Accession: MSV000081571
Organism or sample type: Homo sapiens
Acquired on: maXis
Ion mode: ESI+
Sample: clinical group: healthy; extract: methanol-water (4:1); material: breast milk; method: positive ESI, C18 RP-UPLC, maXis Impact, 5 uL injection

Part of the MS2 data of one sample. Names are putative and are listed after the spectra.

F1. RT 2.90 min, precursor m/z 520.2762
vs, >60%: 214.1548 [C10H20N3O2+]. s, 25-60%: 136.0757 [C8H10NO+] / 196.1438 [C10H18N3O+] / 197.1282 [C10H17N2O2+] / 242.1498 [C11H20N3O3+]. m, 5-25%: 116.0708 [C5H10NO2+] / 129.0664 [C5H9N2O2+] / 169.1336 [C9H17N2O+] / 215.1580 / 224.1386 [C11H18N3O2+] / 279.1331 [C14H19N2O4+] / 387.2021 [C20H27N4O4+ (C5H11NO3 lost)] / 405.2133 [C20H29N4O5+ (C5H9NO2 lost)]. w, <5%: 137.0776 / 225.1250 / 225.1360 / 249.1617 / 268.1266 / 280.1363 / 502.2643 [C25H36N5O6+ (H2O lost)].
F2. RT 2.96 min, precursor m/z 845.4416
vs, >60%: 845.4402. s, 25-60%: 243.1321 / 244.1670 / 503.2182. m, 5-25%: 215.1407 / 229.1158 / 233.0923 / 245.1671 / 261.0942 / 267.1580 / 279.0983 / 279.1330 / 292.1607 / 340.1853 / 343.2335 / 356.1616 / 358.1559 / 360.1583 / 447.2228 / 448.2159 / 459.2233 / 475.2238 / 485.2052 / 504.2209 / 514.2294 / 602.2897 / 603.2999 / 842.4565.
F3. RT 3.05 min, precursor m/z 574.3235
vs, >60%: 233.1283 [C13H17N2O2+]. s, 25-60%: 261.1234 [C14H17N2O3+]. m, 5-25%: 116.0709 [C5H10NO2+] / 136.0758 [C8H10NO+] / 171.1492 [C9H19N2O+] / 199.1438 [C10H19N2O2+] / 234.1317 / 262.1261 / 279.1340 [C14H19N2O4+] / 376.1864 [C19H26N3O5+ (C10H18N2O2 lost)]. w, <5%: 280.1368 / 296.1969 [C15H26N3O3+] / 377.1898.

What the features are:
F1 (520.2762): C25H38N5O7+; most likely C25H37N5O7 as [M+H]+. No structure assigned. Confidence 0.99.
Chance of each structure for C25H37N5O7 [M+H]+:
CC(C)CC(NC(=O)C(N)CCC(N)=O)C(=O)NC(Cc1ccc(O)cc1)C(=O)N1CCCC1C(=O)O (in silico) (5%)
CCC(C)C(NC(=O)C(N)CCC(N)=O)C(=O)NC(Cc1ccc(O)cc1)C(=O)N1CCCC1C(=O)O (in silico) (5%)
something else (90%)
F2 (845.4416): No confident match or formula.
F3 (574.3235): C29H44N5O7+; most likely C29H43N5O7 as [M+H]+. No structure assigned. Confidence 1.00.
Chance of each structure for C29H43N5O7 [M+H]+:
CC(C)C(N)C(=O)NC(C(=O)N1CCCC1C(=O)NC(Cc1ccc(O)cc1)C(=O)N1CCCC1C(=O)O)C(C)C (in silico) (22%)
something else (78%)
